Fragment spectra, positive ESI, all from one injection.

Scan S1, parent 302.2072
(72.0813; 100) "C4H10N+"
(143.1178; 50) "C7H15N2O+"
(171.1128; 49) "C8H15N2O2+"
(86.0970; 41) "C5H12N+"
(84.0811; 35) "C5H10N+"
(132.1019; 31) "C6H14NO2+"
(70.0657; 26) "C4H8N+"
(285.1230; 22)
(203.1387; 21) "C9H19N2O3+"
(195.0911; 13)
(116.0709; 13) "C5H10NO2+"
(284.1109; 10)
(283.1072; 9)
(120.0808; 9) "C8H10N+"
(129.1022; 8) "C6H13N2O+"
(157.1332; 7) "C8H17N2O+"
(84.0449; 7) "C4H6NO+"
(130.0860; 6) "C6H12NO2+"
(130.0502; 6) "C5H8NO3+"
(56.0503; 5) "C3H6N+"
(151.8370; 5)
(104.0531; 5)
(74.9851; 4)
(84.9985; 4)
-> Ion C14H28N3O4+, likely [M+H]+ of C14H27N3O4; structure open. (p = 0.94). It comes off at 2.3 min.
Possible structures for C14H27N3O4 [M+H]+ (probability): Ala-Val-Ile, CCC(C)C(NC(=O)C(NC(=O)C(C)N)C(C)C)C(=O)O: 0.17; Ala-Val-Leu, CC(C)CC(NC(=O)C(NC(=O)C(C)N)C(C)C)C(=O)O: 0.12; not listed: 0.71

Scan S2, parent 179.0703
(179.0701; 100) "precursor"
(123.0442; 37) "C7H7O2+"
(161.0597; 14) "C10H9O2+"
(151.0752; 10) "C9H11O2+"
(80.0501; 8)
(119.0496; 6) "C8H7O+"
(101.0602; 5)
(137.0597; 3) "C8H9O2+"
(133.0646; 3) "C9H9O+"
(150.0915; 2)
(55.0548; 2) "C4H7+"
(58.0659; 2)
(91.0546; 2) "C7H7+"
(83.0498; 2) "C5H7O+"
(124.0475; 2)
(115.0542; 2) "C9H7+"
(84.0810; 1)
(155.9763; 1)
(105.0697; 1)
(120.0807; 1)
(165.2098; 1)
(103.9562; 1)
-> The ion is C10H11O3+. (p = 1.00). It comes off at 2.1 min.

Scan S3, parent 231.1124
(158.0964; 100) "C11H12N+"
(188.0704; 50) "C11H10NO2+"
(130.0650; 30) "C9H8N+ indolylmethyl (quinolinium)"
(146.0599; 27) "C9H8NO+"
(214.0858; 26) "C13H12NO2+"
(144.0808; 19) "C10H10N+"
(168.0799; 17)
(231.1132; 13) "precursor"
(185.1072; 7) "C12H13N2+"
(154.0652; 7) "C11H8N+"
(133.0325; 5)
(102.0553; 5) "C4H8NO2+"
(74.0243; 4) "C2H4NO2+"
(203.1846; 4)
(159.0999; 4)
(123.8887; 4)
(170.0961; 4) "C12H12N+"
(196.0761; 4) "C13H10NO+"
(112.0760; 4)
(213.0060; 4)
(221.9331; 4)
(56.9655; 4)
(70.0661; 3)
(57.0135; 3)
-> [M+H]+ of Tetrahydroharman-3-carboxylic acid (C13H14N2O2); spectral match. CC1NC(C(=O)O)Cc2c1[nH]c1ccccc21. Compound class: Alkaloids and derivatives > Harmala alkaloids. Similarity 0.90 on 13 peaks. It comes off at 1.8 min.

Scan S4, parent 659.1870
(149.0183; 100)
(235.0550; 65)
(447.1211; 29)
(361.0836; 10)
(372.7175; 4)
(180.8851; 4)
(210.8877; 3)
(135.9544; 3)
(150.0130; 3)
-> No annotation. It comes off at 1.7 min.

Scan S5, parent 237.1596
(237.1597; 100) "precursor"
(137.1071; 11) "C8H13N2+"
(84.0815; 10) "C5H10N+"
(118.0323; 8)
(86.0969; 7) "C5H12N+"
(120.0813; 6) "C8H10N+"
(61.9769; 5)
-> The ion is C13H21N2O2+. (p = 0.98). It comes off at 1.6 min.

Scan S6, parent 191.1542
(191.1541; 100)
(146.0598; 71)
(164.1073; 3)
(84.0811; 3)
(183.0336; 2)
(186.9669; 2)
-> Unknown. It comes off at 1.9 min.

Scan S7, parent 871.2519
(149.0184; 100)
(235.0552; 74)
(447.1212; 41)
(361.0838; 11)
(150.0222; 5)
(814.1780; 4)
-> Not annotated. It comes off at 1.7 min.

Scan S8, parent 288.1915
(129.1022; 100) "C6H13N2O+"
(86.0968; 40) "C5H12N+"
(72.0814; 38) "C4H10N+"
(84.0812; 23) "C5H10N+"
(157.0971; 20) "C7H13N2O2+"
(130.1225; 15) "C7H16NO+"
(70.0658; 14) "C4H8N+"
(132.1019; 13) "C6H14NO2+"
(229.0966; 10)
(156.0799; 7) "C11H10N+"
(212.8832; 5)
(209.9102; 5)
-> Ion C13H26N3O4+, likely [M+H]+ of C13H25N3O4; structure open. (p = 0.95). It comes off at 2.1 min.
Possible structures for C13H25N3O4 [M+H]+ (probability): Gly-Ile-Val, CCC(C)C(NC(=O)CN)C(=O)NC(C(=O)O)C(C)C: 0.07; Gly-Val-Ile, CCC(C)C(NC(=O)C(NC(=O)CN)C(C)C)C(=O)O: 0.06; not listed: 0.87

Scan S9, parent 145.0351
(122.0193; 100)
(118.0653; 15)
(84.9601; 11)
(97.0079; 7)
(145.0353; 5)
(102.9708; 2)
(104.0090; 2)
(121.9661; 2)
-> Unassigned. It comes off at 1.4 min.

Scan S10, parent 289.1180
(216.1017; 100) "C13H14NO2+"
(170.0962; 65) "C12H12N+"
(272.0915; 47) "C15H14NO4+"
(72.0814; 31) "C4H10N+"
(189.1019; 28) "C11H13N2O+"
(289.1175; 26) "precursor"
(188.0706; 24) "C11H10NO2+"
(84.0811; 21) "C5H10N+"
(180.0806; 20) "C13H10N+"
(101.0602; 19) "C5H9O2+"
(210.0912; 19) "C14H12NO+"
(55.0549; 17) "C4H7+"
(226.0858; 13) "C14H12NO2+"
(70.0658; 12) "C4H8N+"
(86.0969; 11) "C5H12N+"
(130.0651; 11) "C9H8N+"
(116.0707; 9) "C5H10NO2+"
(146.0602; 8) "C9H8NO+"
(129.1021; 8)
(168.0807; 7) "C12H10N+"
(156.0814; 7) "C11H10N+"
(243.1118; 7)
(83.0496; 6) "C5H7O+"
(130.1229; 6)
(182.0961; 6) "C13H12N+"
(225.1025; 5) "C14H13N2O+"
(198.0907; 5) "C13H12NO+"
(189.1182; 5)
-> Ion C15H17N2O4+, likely [M+H]+ of C15H16N2O4; structure open. (p = 0.90). It comes off at 2.2 min.
Possible structures for C15H16N2O4 [M+H]+ (probability): O=C(O)CCC1NC(C(=O)O)Cc2c1[nH]c1ccccc21: 0.27; not listed: 0.73

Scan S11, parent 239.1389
(221.1282; 100) "C12H17N2O2+"
(175.1229; 54) "C11H15N2+"
(239.1394; 22) "precursor"
(148.1120; 15) "C10H14N+"
(84.0812; 14) "C5H10N+"
(134.0963; 11) "C9H12N+"
(211.1436; 11) "C11H19N2O2+"
(222.1308; 7)
(221.0437; 6)
(119.0602; 5) "C7H7N2+"
(197.1283; 5) "C10H17N2O2+"
(130.0864; 5) "C6H12NO2+"
(222.0759; 4)
(94.0656; 4)
(193.1338; 3)
(82.0659; 3)
(176.1071; 3)
(86.0968; 3)
(79.0546; 2)
(133.0762; 2)
(194.1169; 2)
(69.0705; 2)
(123.0809; 2)
(70.0655; 2)
(176.1253; 2)
-> Ion C12H19N2O3+, likely [M+H]+ of C12H18N2O3; structure open. Likely class: Carboxylic acids and derivatives. (p = 0.73). It comes off at 2.2 min.

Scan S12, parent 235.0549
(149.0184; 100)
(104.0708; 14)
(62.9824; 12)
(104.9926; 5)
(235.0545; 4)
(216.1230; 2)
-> Unknown. It comes off at 1.7 min.

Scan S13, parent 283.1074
(188.0704; 100) "C11H10NO2+"
(146.0599; 68) "C9H8NO+"
(144.0809; 13) "C10H10N+"
(84.0813; 11)
(96.0448; 10) "C5H6NO+"
(283.1092; 9) "precursor"
(118.0652; 7) "C8H8N+"
(70.0658; 5) "C4H8N+"
(189.0742; 5)
(147.0641; 3)
(72.0812; 3)
(101.0601; 2)
(170.0603; 2)
(116.0705; 2)
-> The ion is C16H15N2O3+. (p = 0.94). It comes off at 2.2 min.
Possible structures for C16H15N2O3 [M]+ (probability): O=C(O)C(Cc1c[nH]c2ccccc12)[n+]1cccc(O)c1 (in silico): 0.23; not listed: 0.77

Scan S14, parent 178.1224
(178.1225; 100) "precursor"
(119.0491; 43) "C8H7O+"
(58.0658; 28) "C3H8N+"
(172.9520; 17)
(137.0596; 16)
(91.0547; 13) "C7H7+"
(150.0910; 11) "C9H12NO+"
(161.0120; 8)
-> The ion is C11H16NO+. (p = 1.00). It comes off at 1.8 min.
Possible structures for C11H16NO [M]+ (probability): (2-formylphenyl)methyl-trimethylazanium, C[N+](C)(C)Cc1ccccc1C=O: 0.23; trimethyl(phenacyl)azanium, C[N+](C)(C)CC(=O)c1ccccc1: 0.14; (3-formylphenyl)methyl-trimethylazanium, C[N+](C)(C)Cc1cccc(C=O)c1: 0.11; (4-formylphenyl)methyl-trimethylazanium, C[N+](C)(C)Cc1ccc(C=O)cc1: 0.05; not listed: 0.47

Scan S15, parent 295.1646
(136.0756; 100) "C8H10NO+"
(295.1669; 26) "precursor"
(84.0811; 15) "C5H10N+"
(86.0967; 12) "C5H12N+"
(184.9936; 6)
(119.0494; 6) "C8H7O+"
(119.1108; 5)
(68.0117; 4)
-> H-Tyr-Ile-OH, CCC(C)C(NC(=O)C(N)Cc1ccc(O)cc1)C(=O)O or a close isomer (C15H22N2O4, [M+H]+). Likely class: Carboxylic acids and derivatives. (p = 0.91). It comes off at 1.8 min.
Possible structures for C15H22N2O4 [M+H]+ (probability): H-Tyr-Ile-OH, CCC(C)C(NC(=O)C(N)Cc1ccc(O)cc1)C(=O)O: 0.11; H-Tyr-Leu-OH, CC(C)CC(NC(=O)C(N)Cc1ccc(O)cc1)C(=O)O: 0.09; not listed: 0.80

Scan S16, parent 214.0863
(168.0807; 100) "C12H10N+"
(154.0648; 40) "C11H8N+"
(214.0862; 23) "precursor"
(70.0657; 21)
(72.0814; 17)
(86.0969; 16)
(196.0759; 14) "C13H10NO+"
(84.0813; 13)
(110.0966; 10)
(141.0656; 9)
(170.0962; 7) "C12H12N+"
(127.0868; 6)
(169.0880; 6)
(172.0750; 6) "C11H10NO+"
(116.0707; 4)
(150.9305; 4)
(82.0657; 3)
(67.9367; 3)
-> The ion is C13H12NO2+. (p = 1.00). It comes off at 2.2 min.

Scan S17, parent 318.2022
(159.1126; 100) "C7H15N2O2+"
(72.0815; 27) "C4H10N+"
(84.0813; 23) "C5H10N+"
(187.1076; 22) "C8H15N2O3+"
(86.0968; 14) "C5H12N+"
(70.0658; 14) "C4H8N+"
(114.0913; 9) "C6H12NO+"
(87.0557; 9) "C3H7N2O+"
(132.1016; 7) "C6H14NO2+"
(243.8726; 6)
(160.1164; 6)
(116.0704; 5) "C5H10NO2+"
(301.1183; 5)
(129.1020; 5) "C6H13N2O+"
(120.0804; 5) "C8H10N+"
(173.1271; 5)
(237.7493; 5)
(308.7002; 4)
(78.0954; 4)
-> Ion C14H28N3O5+, likely [M+H]+ of C14H27N3O5; structure open. Likely class: Carboxylic acids and derivatives. (p = 0.96). It comes off at 2.0 min.
Possible structures for C14H27N3O5 [M+H]+ (probability): Ser-Val-Leu, CC(C)CC(NC(=O)C(NC(=O)C(N)CO)C(C)C)C(=O)O: 0.14; Ser-Val-Ile, CCC(C)C(NC(=O)C(NC(=O)C(N)CO)C(C)C)C(=O)O: 0.12; not listed: 0.74

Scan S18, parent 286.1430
(286.1440; 100) "precursor"
(186.0910; 63) "C12H12NO+"
(101.0600; 18) "C5H9O2+"
(84.0815; 14) "C5H10N+"
(55.0550; 11) "C4H7+"
(86.0968; 11) "C5H12N+"
(70.0658; 9) "C4H8N+"
(83.0496; 6) "C5H7O+"
(72.0814; 6) "C4H10N+"
(172.9396; 4)
(128.1066; 3) "C7H14NO+"
(129.1021; 3)
(231.1812; 3)
-> The ion is C17H20NO3+. (p = 1.00). It comes off at 2.1 min.

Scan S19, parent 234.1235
(234.1239; 100) "precursor"
(216.1128; 35) "C12H14N3O+"
(84.0814; 12) "C5H10N+"
(70.0659; 6) "C4H8N+"
(198.1035; 5) "C12H12N3+"
(86.0970; 5) "C5H12N+"
(74.0609; 4) "C3H8NO+"
(171.0919; 3) "C11H11N2+"
(72.0814; 3) "C4H10N+"
(217.0980; 3) "C12H13N2O2+"
(56.0502; 3) "C3H6N+"
(59.0401; 2)
-> Best ion formula, uncertain: C12H16N3O2+. (p = 0.82). It comes off at 2.2 min.

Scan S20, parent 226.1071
(226.1070; 100) "precursor"
(126.0549; 60) "C6H8NO2+"
(101.0599; 29) "C5H9O2+"
(55.0550; 16) "C4H7+"
(83.0497; 8) "C5H7O+"
(86.0968; 5) "C5H12N+"
(59.0498; 3) "C3H7O+"
(180.1019; 3) "C10H14NO2+"
(208.0962; 3) "C11H14NO3+"
(70.0657; 2)
(127.0586; 2)
(137.0420; 1)
(112.1017; 1)
(64.9812; 1)
-> Ion C11H16NO4+, likely [M+H]+ of C11H15NO4; structure open. (p = 0.94). It comes off at 1.6 min.
Possible structures for C11H15NO4 [M+H]+ (probability): 5-(3-hydroxy-2-methyl-4-oxo-1-pyridinyl)pentanoic acid, Cc1c(O)c(=O)ccn1CCCCC(=O)O: 0.17; Cc1cc(O)cc(=O)n1CCCCC(=O)O (in silico): 0.06; not listed: 0.77

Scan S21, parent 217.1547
(146.1176; 100) "C7H16NO2+"
(86.0969; 80) "C5H12N+"
(157.0259; 30)
(84.9602; 22)
(84.0811; 15) "C5H10N+"
(157.1330; 14) "C8H17N2O+"
(72.0814; 10) "C4H10N+"
(189.0424; 9)
(158.0289; 9)
(207.0553; 8)
(56.0502; 8) "C3H6N+"
(102.9703; 7)
(63.0794; 7)
(56.9654; 7)
-> Ion C10H21N2O3+, likely [M+H]+ of C10H20N2O3; structure open. Likely class: Carboxylic acids and derivatives. (p = 0.94). It comes off at 2.0 min.

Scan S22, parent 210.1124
(210.1121; 100) "precursor"
(96.0448; 32) "C5H6NO+"
(163.0582; 16)
(164.1069; 12) "C10H14NO+"
(110.0602; 11) "C6H8NO+"
(101.0599; 7) "C5H9O2+"
(55.0550; 5) "C4H7+"
(69.0706; 4) "C5H9+"
(182.0443; 3)
(192.1019; 3) "C11H14NO2+"
(162.0548; 3) "C9H8NO2+"
(73.0289; 3) "C3H5O2+"
(83.0495; 3) "C5H7O+"
(164.0605; 3)
(186.9654; 2)
(70.0656; 2) "C4H8N+"
(73.0653; 2) "C4H9O+"
(81.0341; 2) "C5H5O+"
(84.0813; 1)
(146.0963; 1)
(166.0859; 1)
(180.1383; 1)
(176.9804; 1)
(75.9490; 1)
(106.9197; 1)
-> The ion is C11H16NO3+. (p = 1.00). It comes off at 1.3 min.

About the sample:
Organism: Rattus norvegicus
Acquired on: Q Exactive
Preparation in this study: Feces extracted in 50% methanol with bead homogenization, lyophilized, resuspended in 50% MeOH with sulfadimethoxine. Plasma extracted in 80% methanol. Vanquish UHPLC, Kinetex C18 column, Q Exactive, positive mode.
Study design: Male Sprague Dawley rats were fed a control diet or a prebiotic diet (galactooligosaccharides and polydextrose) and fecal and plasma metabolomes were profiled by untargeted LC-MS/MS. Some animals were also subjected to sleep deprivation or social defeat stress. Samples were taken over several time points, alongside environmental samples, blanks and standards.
Extract: methanol-water methanol-water (1:1)
Strain: Sprague Dawley
Material: feces
Time: time point 1
Method: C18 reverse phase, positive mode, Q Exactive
Treatment: prebiotic diet (GOS and polydextrose)
Latitude and longitude as deposited: 42.06 N, 87.67 W
Study: ONR Primary - Stool and Plasma
Accession: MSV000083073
